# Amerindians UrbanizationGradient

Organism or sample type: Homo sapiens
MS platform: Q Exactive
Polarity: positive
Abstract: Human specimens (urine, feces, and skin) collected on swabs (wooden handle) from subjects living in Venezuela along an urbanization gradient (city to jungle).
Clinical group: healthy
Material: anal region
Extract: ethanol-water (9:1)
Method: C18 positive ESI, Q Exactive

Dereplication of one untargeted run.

{"spectrum": 1, "selected_ion_mz": 532.4203, "precursor_charge": "1+", "retention_time_s": 353, "peaks": [[57.070,30,"C4H9+"],[70.065,45],[71.086,26,"C5H11+"],[81.070,27,"C6H9+"],[83.086,27,"C6H11+"],[95.086,41,"C7H11+"],[97.101,45,"C7H13+"],[107.086,20,"C8H11+"],[109.101,22,"C8H13+"],[125.096,49],[128.070,16],[178.050,53,"C9H8NO3+"],[189.112,43,"C9H17O4+"],[227.128,100,"C12H19O4+"],[245.138,49,"C12H21O5+"],[275.102,27],[327.289,50,"C20H39O3+"],[347.141,28],[403.203,44],[459.268,32],[497.384,67,"C29H53O6+"],[515.324,19]]}
ID: Composition C29H58NO7+; not identified further. Class: Glycerolipids. Estimated probability 0.99.

{"spectrum": 2, "selected_ion_mz": 550.4250, "precursor_charge": "1+", "retention_time_s": 359, "peaks": [[69.070,5,"C5H9+"],[81.070,7,"C6H9+"],[83.086,4,"C6H11+"],[89.060,4],[93.070,4,"C7H9+"],[95.085,9,"C7H11+"],[97.101,4,"C7H13+"],[109.101,5,"C8H13+"],[121.101,3],[133.028,14,"C8H5O2+"],[137.060,11,"C8H9O2+"],[164.071,5,"C9H10NO2+"],[165.055,5,"C9H9O3+"],[165.078,12,"C9H11NO2+•"],[166.086,3,"C9H12NO2+"],[252.269,6,"C17H34N+"],[264.268,55,"C18H34N+"],[282.279,6,"C18H36NO+"],[386.378,8,"C27H48N+"],[532.415,4,"C36H54NO2+"],[533.399,3,"C36H53O3+"],[550.426,100,"precursor"]]}
ID: Ion C36H56NO3+, likely [M+H]+ of C36H55NO3; structure open. Class: Steroids and steroid derivatives. Estimated probability 0.97.

{"spectrum": 3, "selected_ion_mz": 552.5385, "precursor_charge": "1+", "retention_time_s": 369, "peaks": [[57.070,5,"C4H9+"],[69.070,3],[71.086,5,"C5H11+"],[81.070,6,"C6H9+"],[82.065,4,"C5H8N+"],[83.086,4],[85.101,3],[89.060,4],[93.070,3],[95.086,8,"C7H11+"],[107.085,3],[109.101,4,"C8H13+"],[133.101,2],[151.076,3],[250.253,11,"C17H32N+"],[252.268,9,"C17H34N+"],[264.268,100,"C18H34N+"],[265.272,7],[278.283,9,"C19H36N+"],[282.278,12,"C18H36NO+"],[292.299,8,"C20H38N+"],[534.523,7,"C35H68NO2+"]]}
ID: Ion C35H70NO3+, likely [M+H]+ of C35H69NO3; structure open. Class: Sphingolipids. Estimated probability 0.96.

{"spectrum": 4, "selected_ion_mz": 403.3567, "precursor_charge": "1+", "retention_time_s": 370, "peaks": [[57.070,14,"C4H9+"],[69.070,13,"C5H9+"],[71.086,19,"C5H11+"],[81.070,40,"C6H9+"],[83.086,13,"C6H11+"],[85.101,21,"C6H13+"],[93.070,12,"C7H9+"],[95.086,32,"C7H11+"],[97.101,5,"C7H13+"],[107.086,20,"C8H11+"],[109.101,22,"C8H13+"],[111.117,9,"C8H15+"],[121.101,30],[133.101,6],[135.117,71,"C10H15+"],[149.133,20,"C11H17+"],[163.148,26,"C12H19+"],[177.163,20,"C13H21+"],[191.179,11,"C14H23+"],[275.273,100,"C20H35+"],[385.346,47,"C27H45O+"],[403.355,12,"precursor"]]}
ID: Composition C27H47O2+; not identified further. Estimated probability 0.98.

{"spectrum": 5, "selected_ion_mz": 688.6096, "precursor_charge": "1+", "retention_time_s": 394, "peaks": [[57.034,4,"C3H5O+"],[57.070,12,"C4H9+"],[67.055,4,"C5H7+"],[69.070,6,"C5H9+"],[71.086,12,"C5H11+"],[75.044,3],[81.070,11,"C6H9+"],[83.086,10,"C6H11+"],[85.101,10,"C6H13+"],[95.086,17,"C7H11+"],[97.101,8,"C7H13+"],[109.101,9,"C8H13+"],[111.117,3],[123.117,6,"C9H15+"],[137.132,3],[239.237,11,"C16H31O+"],[257.248,4,"C16H33O2+"],[266.284,4],[313.273,100,"C19H37O3+"],[314.276,5],[331.284,3],[339.289,4]]}
ID: Ion C40H82NO7+, likely [M+NH4]+ of C40H78O7; structure open. Class: Glycerolipids. Estimated probability 0.91.
Possible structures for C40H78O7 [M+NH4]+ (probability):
- CCCCCCCCCCCCCCCCCC(=O)OCC(O)COCC(O)COC(=O)CCCCCCCCCCCCCCC (in silico) (0.06)
- CCCCCCCCCCCCCCCCCC(=O)OCC(COC(=O)CCCCCCCCCCCCCCC)OCC(O)CO (0.04)
- CCCCCCCCCCCCCCCCCC(=O)OCC(CO)OC(CO)COC(=O)CCCCCCCCCCCCCCC (0.04)
- none of these (0.86)

{"spectrum": 6, "selected_ion_mz": 604.5294, "precursor_charge": "1+", "retention_time_s": 396, "peaks": [[57.070,12,"C4H9+"],[67.055,13,"C5H7+"],[69.070,15,"C5H9+"],[71.086,9,"C5H11+"],[81.070,27,"C6H9+"],[83.086,15,"C6H11+"],[95.086,43,"C7H11+"],[97.101,6,"C7H13+"],[107.085,6,"C8H11+"],[109.101,20,"C8H13+"],[121.101,13],[123.117,10,"C9H15+"],[135.117,11,"C10H15+"],[149.133,6,"C11H17+"],[252.268,17,"C17H34N+"],[264.268,100,"C18H34N+"],[282.279,12,"C18H36NO+"],[307.262,6,"C20H35O2+"],[319.188,6],[569.482,9],[587.501,11,"C38H67O4+"],[604.531,60,"precursor"]]}
ID: Tentative composition C38H70NO4+. Estimated probability 0.65.

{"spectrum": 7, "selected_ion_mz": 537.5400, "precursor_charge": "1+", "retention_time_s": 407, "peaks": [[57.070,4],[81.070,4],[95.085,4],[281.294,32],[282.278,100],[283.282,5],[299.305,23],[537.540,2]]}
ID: Unknown.

{"spectrum": 8, "selected_ion_mz": 590.4758, "precursor_charge": "1+", "retention_time_s": 448, "peaks": [[57.070,9,"C4H9+"],[67.055,5,"C5H7+"],[69.070,16,"C5H9+"],[71.086,13,"C5H11+"],[81.070,19,"C6H9+"],[83.086,4,"C6H11+"],[85.101,5,"C6H13+"],[95.086,24,"C7H11+"],[97.101,6,"C7H13+"],[109.101,19,"C8H13+"],[123.117,5,"C9H15+"],[124.006,74,"C2H6NO3S+"],[252.270,14,"C17H34N+"],[256.265,6,"C16H34NO+"],[266.284,5,"C18H36N+"],[334.241,88,"C17H36NO3S+"],[335.240,5],[348.257,24,"C18H38NO3S+"],[352.252,100,"C17H38NO4S+"],[366.268,33,"C18H40NO4S+"],[572.469,18,"C33H66NO4S+"],[590.468,19]]}
ID: Ion C33H68NO5S+, likely [M+H]+ of C33H67NO5S; structure open. Class: Fatty Acyls. Estimated probability 0.97.
Possible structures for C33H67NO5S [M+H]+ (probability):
- 2-(hexadecanoylamino)-3-hydroxyheptadecane-1-sulfonic acid, CCCCCCCCCCCCCCCC(=O)NC(CS(=O)(=O)O)C(O)CCCCCCCCCCCCCC (0.13)
- CC(C)CCCCCCCCCCCCC(=O)NC(CS(=O)(=O)O)C(O)CCCCCCCCCCCC(C)C (in silico) (0.03)
- none of these (0.84)

{"spectrum": 9, "selected_ion_mz": 384.3621, "precursor_charge": "1+", "retention_time_s": 451, "peaks": [[57.070,1,"C4H9+"],[69.070,1,"C5H9+"],[71.086,1,"C5H11+"],[82.065,1,"C5H8N+"],[83.086,1,"C6H11+"],[87.044,5],[88.047,1],[93.070,1,"C7H9+"],[95.086,1,"C7H11+"],[96.081,12,"C6H10N+"],[97.101,1,"C7H13+"],[107.086,1,"C8H11+"],[107.967,1],[108.081,15,"C7H10N+"],[109.101,1,"C8H13+"],[122.096,2,"C8H12N+"],[135.117,3,"C10H15+"],[187.123,1],[321.315,1],[338.342,4],[371.073,1],[384.363,100,"precursor"]]}
ID: Ion C27H46N+, likely [M+H]+ of C27H45N; structure open. Class: Steroids and steroid derivatives. Estimated probability 0.93.
Possible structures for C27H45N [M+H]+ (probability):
- CC(C)CCCC(C)C1CCC2C3CCC4=CC(=N)CCC4(C)C3CCC12C (in silico) (0.17)
- none of these (0.83)

{"spectrum": 10, "selected_ion_mz": 611.5353, "precursor_charge": "1+", "retention_time_s": 453, "peaks": [[59.050,2],[70.066,35,"C4H8N+"],[74.097,2],[81.070,7],[91.058,7],[95.085,2],[115.087,100,"C5H11N2O+"],[116.071,9,"C5H10NO2+"],[237.220,2,"C16H29O+"],[239.095,3],[282.278,6],[310.310,3],[311.313,3],[333.289,3,"C21H37N2O+"],[351.301,21,"C21H39N2O2+"],[352.284,3,"C21H38NO3+"],[355.070,3],[365.316,8,"C22H41N2O2+"],[369.311,10,"C21H41N2O3+"],[374.232,3],[383.329,3,"C22H43N2O3+"],[611.539,11,"precursor"]]}
ID: Level 3: related to the [M+H]+ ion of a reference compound, CCCCCCCCCCCCCCC(=O)OC(CCCCCCC)CCCCCCC(=O)NC(CCCN)C(=O)O, with +CH2 (+14.0157 Da). That gives C36H70N2O5 ([M+H]+). The formula is firmer than the structure.

{"spectrum": 11, "selected_ion_mz": 700.4900, "precursor_charge": "1+", "retention_time_s": 462, "peaks": [[55.055,4],[57.070,11,"C4H9+"],[67.055,8,"C5H7+"],[69.070,8,"C5H9+"],[71.086,9,"C5H11+"],[81.070,12,"C6H9+"],[83.086,10,"C6H11+"],[85.101,6,"C6H13+"],[95.086,17,"C7H11+"],[97.101,7,"C7H13+"],[109.101,10,"C8H13+"],[120.966,83],[123.117,5,"C9H15+"],[164.008,100,"C2H8NNaO4P+"],[195.003,15,"C3H9NaO6P+"],[311.258,5,"C19H35O3+"],[337.274,16,"C21H37O3+"],[364.261,4],[537.486,14],[559.464,15],[657.441,7],[700.484,6,"precursor"]]}
ID: Ion C36H72NNaO8P+, likely [M+Na]+ of C36H72NO8P; structure open. Class: Glycerophospholipids. Estimated probability 0.95.
